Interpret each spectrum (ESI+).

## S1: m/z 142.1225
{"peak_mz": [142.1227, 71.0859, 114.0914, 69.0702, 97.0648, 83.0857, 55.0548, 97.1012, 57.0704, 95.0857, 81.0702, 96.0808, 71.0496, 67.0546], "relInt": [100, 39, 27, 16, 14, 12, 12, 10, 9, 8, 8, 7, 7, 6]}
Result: The ion is C8H16NO+. (p = 0.99). It comes off at 0.1 min.
Annotated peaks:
- 55.0548: C4H7+ (C4H9NO lost)
- 57.0704: C4H9+ (C4H7NO lost)
- 67.0546: C5H7+ (C3H9NO lost)
- 69.0702: C5H9+ (C3H7NO lost)
- 71.0496: C4H7O+ (C4H9N lost)
- 71.0859: C5H11+ (C3H5NO lost)
- 81.0702: C6H9+ (C2H7NO lost)
- 83.0857: C6H11+ (C2H5NO lost)
- 95.0857: C7H11+ (CH5NO lost)
- 96.0808: C6H10N+ (C2H6O lost)
- 97.0648: C6H9O+ (C2H7N lost)
- 97.1012: C7H13+ (CH3NO lost)
- 114.0914: C6H12NO+ (C2H4 lost)
- 142.1227: C8H16NO+ precursor

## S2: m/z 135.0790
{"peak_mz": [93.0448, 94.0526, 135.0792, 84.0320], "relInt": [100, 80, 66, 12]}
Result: Not annotated. It comes off at 0.2 min.

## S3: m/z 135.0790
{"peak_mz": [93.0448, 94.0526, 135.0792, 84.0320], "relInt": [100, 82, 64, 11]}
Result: Not annotated. It comes off at 0.4 min.

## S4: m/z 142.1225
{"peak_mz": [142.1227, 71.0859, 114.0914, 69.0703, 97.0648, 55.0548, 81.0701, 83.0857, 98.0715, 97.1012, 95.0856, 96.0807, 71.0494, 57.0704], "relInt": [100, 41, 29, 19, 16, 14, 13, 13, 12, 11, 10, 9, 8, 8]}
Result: The ion is C8H16NO+. (p = 0.99). It comes off at 0.5 min.
Annotated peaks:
- 55.0548: C4H7+ (C4H9NO lost)
- 57.0704: C4H9+ (C4H7NO lost)
- 69.0703: C5H9+ (C3H7NO lost)
- 71.0494: C4H7O+ (C4H9N lost)
- 71.0859: C5H11+ (C3H5NO lost)
- 81.0701: C6H9+ (C2H7NO lost)
- 83.0857: C6H11+ (C2H5NO lost)
- 95.0856: C7H11+ (CH5NO lost)
- 96.0807: C6H10N+ (C2H6O lost)
- 97.0648: C6H9O+ (C2H7N lost)
- 97.1012: C7H13+ (CH3NO lost)
- 114.0914: C6H12NO+ (C2H4 lost)
- 142.1227: C8H16NO+ precursor

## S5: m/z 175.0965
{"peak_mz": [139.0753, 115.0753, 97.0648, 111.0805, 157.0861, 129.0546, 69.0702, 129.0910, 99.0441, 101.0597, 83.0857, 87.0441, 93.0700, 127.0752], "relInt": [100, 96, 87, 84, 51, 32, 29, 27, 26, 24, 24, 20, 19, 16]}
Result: The ion is C8H15O4+. (p = 0.99). It comes off at 0.5 min.
Annotated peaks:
- 69.0702: C5H9+
- 83.0857: C6H11+ (C2H4O4 lost)
- 87.0441: C4H7O2+ (C4H8O2 lost)
- 93.0700: C7H9+ (CH6O4 lost)
- 97.0648: C6H9O+ (C2H6O3 lost)
- 99.0441: C5H7O2+ (C3H8O2 lost)
- 101.0597: C5H9O2+ (C3H6O2 lost)
- 111.0805: C7H11O+ (CH2O2 + H2O lost)
- 115.0753: C6H11O2+ (C2H4O2 lost)
- 127.0752: C7H11O2+ (CH4O2 lost)
- 129.0546: C6H9O3+ (C2H6O lost)
- 129.0910: C7H13O2+ (CH2O2 lost)
- 139.0753: C8H11O2+ (2 H2O lost)
- 157.0861: C8H13O3+ (H2O lost)

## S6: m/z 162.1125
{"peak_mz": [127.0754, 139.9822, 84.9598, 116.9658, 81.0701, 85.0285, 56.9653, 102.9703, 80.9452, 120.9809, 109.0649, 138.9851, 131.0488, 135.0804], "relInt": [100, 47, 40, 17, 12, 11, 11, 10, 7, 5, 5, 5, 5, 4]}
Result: Ion C7H16NO3+, likely [M+NH4]+ of C7H12O3; structure open. (p = 0.96). It comes off at 0.6 min.
Annotated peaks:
- 81.0701: C6H9+ (CH7NO3 lost)
- 85.0285: C4H5O2+ (C3H11NO lost)
- 109.0649: C7H9O+ (2 H2O + NH3 lost)
- 127.0754: C7H11O2+ (H2O + NH3 lost)
Structure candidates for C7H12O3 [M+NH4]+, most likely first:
- 5-(2-hydroxypropyl)oxolan-2-one, CC(O)CC1CCC(=O)O1 0.24
- 3-(oxolan-2-yl)propanoic acid, O=C(O)CCC1CCCO1 0.04
- other 0.72

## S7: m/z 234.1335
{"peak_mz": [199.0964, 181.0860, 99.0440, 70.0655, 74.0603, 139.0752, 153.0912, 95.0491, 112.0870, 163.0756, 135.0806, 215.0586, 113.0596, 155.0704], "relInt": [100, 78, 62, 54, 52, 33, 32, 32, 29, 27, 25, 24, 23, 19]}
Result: The ion is C10H20NO5+. (p = 1.00). It comes off at 0.6 min.
Annotated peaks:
- 95.0491: C6H7O+
- 99.0440: C5H7O2+
- 113.0596: C6H9O2+
- 139.0752: C8H11O2+ (C2H9NO3 lost)
- 153.0912: C9H13O2+ (CH7NO3 lost)
- 155.0704: C8H11O3+ (C2H9NO2 lost)
- 163.0756: C10H11O2+ (H9NO3 lost)
- 181.0860: C10H13O3+ (2 H2O + NH3 lost)
- 199.0964: C10H15O4+ (H2O + NH3 lost)

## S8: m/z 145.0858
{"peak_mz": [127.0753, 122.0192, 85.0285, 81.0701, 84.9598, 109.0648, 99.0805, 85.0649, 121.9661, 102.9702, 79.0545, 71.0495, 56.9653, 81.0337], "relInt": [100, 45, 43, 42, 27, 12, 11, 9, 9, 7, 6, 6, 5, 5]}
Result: Ion C7H13O3+, likely [M+H]+ of C7H12O3; structure open. (p = 0.93). It comes off at 0.7 min.
Annotated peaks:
- 71.0495: C4H7O+ (C3H6O2 lost)
- 79.0545: C6H7+ (CH6O3 lost)
- 81.0337: C5H5O+ (C2H8O2 lost)
- 81.0701: C6H9+ (CH2O2 + H2O lost)
- 85.0285: C4H5O2+ (C3H8O lost)
- 85.0649: C5H9O+ (C2H4O2 lost)
- 99.0805: C6H11O+ (CH2O2 lost)
- 109.0648: C7H9O+ (2 H2O lost)
- 127.0753: C7H11O2+ (H2O lost)

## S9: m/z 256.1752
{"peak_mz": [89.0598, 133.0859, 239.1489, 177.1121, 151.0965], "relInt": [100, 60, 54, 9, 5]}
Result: [M+NH4]+ of C10H22O6: pentaethylene glycol, OCCOCCOCCOCCOCCO. Class: Organooxygen compounds. (p = 0.91). It comes off at 1.0 min.
Annotated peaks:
- 89.0598: C4H9O2+ from *CCOCCO
- 151.0965: C6H15O4+ from *OCCOCCOCCO
- 177.1121: C8H17O4+ from *CCOCCOCCOCCO
- 239.1489: C10H23O6+ (NH3 lost)
Structure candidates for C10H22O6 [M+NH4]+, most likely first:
- pentaethylene glycol, OCCOCCOCCOCCOCCO 0.91
- other 0.09

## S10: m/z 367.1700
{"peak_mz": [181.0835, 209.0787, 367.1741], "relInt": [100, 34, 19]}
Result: Unassigned. It comes off at 1.2 min.

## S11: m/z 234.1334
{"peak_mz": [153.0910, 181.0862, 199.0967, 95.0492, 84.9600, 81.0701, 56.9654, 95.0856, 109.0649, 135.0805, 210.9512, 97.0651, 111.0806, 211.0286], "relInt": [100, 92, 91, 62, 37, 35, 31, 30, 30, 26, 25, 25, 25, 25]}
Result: Ion C10H20NO5+, likely [M+NH4]+ of C10H16O5; structure open. (p = 0.94). It comes off at 1.2 min.
Annotated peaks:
- 81.0701: C6H9+
- 95.0492: C6H7O+
- 95.0856: C7H11+
- 97.0651: C6H9O+
- 109.0649: C7H9O+
- 111.0806: C7H11O+
- 153.0910: C9H13O2+ (CH7NO3 lost)
- 181.0862: C10H13O3+ (2 H2O + NH3 lost)
- 199.0967: C10H15O4+ (H2O + NH3 lost)

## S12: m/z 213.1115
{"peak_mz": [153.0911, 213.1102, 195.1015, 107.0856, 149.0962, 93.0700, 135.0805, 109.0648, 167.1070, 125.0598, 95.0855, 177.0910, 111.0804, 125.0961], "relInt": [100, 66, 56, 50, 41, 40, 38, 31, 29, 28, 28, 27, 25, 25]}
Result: No annotation. It comes off at 1.5 min.

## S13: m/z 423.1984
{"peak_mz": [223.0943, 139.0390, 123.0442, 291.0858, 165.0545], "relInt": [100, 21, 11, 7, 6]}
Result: The ion is C20H32NaO8+. (p = 0.95). It comes off at 1.5 min.
Annotated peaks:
- 123.0442: C7H7O2+
- 139.0390: C7H7O3+
- 165.0545: C9H9O3+
- 223.0943: C10H16NaO4+

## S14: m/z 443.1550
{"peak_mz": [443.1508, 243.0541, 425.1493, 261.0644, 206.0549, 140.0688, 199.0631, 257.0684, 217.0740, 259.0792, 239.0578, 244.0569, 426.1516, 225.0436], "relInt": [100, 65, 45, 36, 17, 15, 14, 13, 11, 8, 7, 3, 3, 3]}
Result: No annotation. It comes off at 1.6 min.

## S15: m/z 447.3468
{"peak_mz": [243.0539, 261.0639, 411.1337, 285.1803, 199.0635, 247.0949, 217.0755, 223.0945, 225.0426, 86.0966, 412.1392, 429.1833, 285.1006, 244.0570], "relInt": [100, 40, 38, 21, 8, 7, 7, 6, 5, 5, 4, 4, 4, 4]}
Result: No confident match or formula. It comes off at 1.6 min.

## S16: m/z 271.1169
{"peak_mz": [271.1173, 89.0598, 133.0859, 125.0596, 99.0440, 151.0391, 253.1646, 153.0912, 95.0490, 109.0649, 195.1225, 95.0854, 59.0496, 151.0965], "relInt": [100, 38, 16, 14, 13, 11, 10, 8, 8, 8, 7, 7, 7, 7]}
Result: Tentative composition C13H19O6+. (p = 0.59). It comes off at 1.6 min.
Annotated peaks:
- 59.0496: C3H7O+
- 89.0598: C4H9O2+
- 95.0490: C6H7O+
- 95.0854: C7H11+
- 99.0440: C5H7O2+
- 109.0649: C7H9O+
- 125.0596: C7H9O2+
- 151.0391: C8H7O3+
- 151.0965: C6H15O4+
- 153.0912: C9H13O2+
- 271.1173: C13H19O6+ precursor

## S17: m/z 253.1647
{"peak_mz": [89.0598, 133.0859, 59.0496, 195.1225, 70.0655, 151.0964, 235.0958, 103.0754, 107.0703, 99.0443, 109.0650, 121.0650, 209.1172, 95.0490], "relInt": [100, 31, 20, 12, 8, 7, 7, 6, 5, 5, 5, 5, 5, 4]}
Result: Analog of Tetraethyleneglycol monobutyl ether (CCCCOCCOCCOCCOCCO); mass difference +1.9793, +O -CH2. (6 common, 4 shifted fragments) Formula C11H24O6, [M+H]+. The formula is firmer than the structure. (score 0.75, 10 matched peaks). It comes off at 1.6 min.
Annotated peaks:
- 59.0496: C3H7O+
- 89.0598: C4H9O2+
- 103.0754: C5H11O2+
- 107.0703: C4H11O3+
- 151.0964: C6H15O4+
- 195.1225: C8H19O5+ (C3H6O lost)

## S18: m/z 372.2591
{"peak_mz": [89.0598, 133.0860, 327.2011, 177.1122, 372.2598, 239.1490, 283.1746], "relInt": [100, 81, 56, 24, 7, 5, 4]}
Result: Ion C16H38NO8+, likely [M+NH4]+ of C16H34O8; structure open. Class: Organooxygen compounds. (p = 0.95). It comes off at 1.8 min.
Annotated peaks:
- 89.0598: C4H9O2+
- 177.1122: C8H17O4+
- 239.1490: C10H23O6+
- 283.1746: C12H27O7+ (C4H11NO lost)
- 327.2011: C14H31O8+ (C2H7N lost)
- 372.2598: C16H38NO8+ precursor
Structure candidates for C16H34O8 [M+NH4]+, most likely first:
- CCOCCOCCOCCOCCOCCOCCOCCO 0.20
- other 0.80

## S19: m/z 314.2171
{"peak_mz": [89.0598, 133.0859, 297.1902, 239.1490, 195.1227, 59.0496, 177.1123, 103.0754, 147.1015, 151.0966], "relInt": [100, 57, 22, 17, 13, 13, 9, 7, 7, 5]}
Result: Ion C13H32NO7+, likely [M+NH4]+ of C13H28O7; structure open. Class: Organooxygen compounds. (p = 1.00). It comes off at 1.9 min.
Annotated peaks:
- 59.0496: C3H7O+
- 89.0598: C4H9O2+
- 103.0754: C5H11O2+
- 147.1015: C7H15O3+
- 151.0966: C6H15O4+
- 195.1227: C8H19O5+
- 239.1490: C10H23O6+ (C3H9NO lost)
- 297.1902: C13H29O7+ (NH3 lost)
Structure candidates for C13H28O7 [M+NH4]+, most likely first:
- hexaethylene glycol monomethyl ether, COCCOCCOCCOCCOCCOCCO 0.30
- OCCCOCCOCCOCCOCCOCCO 0.25
- CC(O)COCCOCCOCCOCCOCCO 0.07
- other 0.38

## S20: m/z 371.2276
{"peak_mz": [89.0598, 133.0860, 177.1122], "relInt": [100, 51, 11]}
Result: [M+H]+ of C16H34O9: Octaethylene glycol, OCCOCCOCCOCCOCCOCCOCCOCCO. Class: Organooxygen compounds. (p = 0.92). It comes off at 2.0 min.
Annotated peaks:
- 89.0598: C4H9O2+ from *CCOCCO
- 177.1122: C8H17O4+ from *CCOCCOCCOCCO
Structure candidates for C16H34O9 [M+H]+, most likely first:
- Octaethylene glycol, OCCOCCOCCOCCOCCOCCOCCOCCO 0.92
- other 0.08

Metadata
Organism or sample type: Homo sapiens
Instrument: Q Exactive
Study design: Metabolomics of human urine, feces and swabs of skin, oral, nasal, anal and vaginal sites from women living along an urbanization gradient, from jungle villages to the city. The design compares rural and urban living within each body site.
Sample: extract: ethanol-water (9:1); method: C18 positive ESI, Q Exactive; material: anal region; clinical group: healthy
Dataset: Amerindians UrbanizationGradient
Keywords: feces, urine, skin, urban
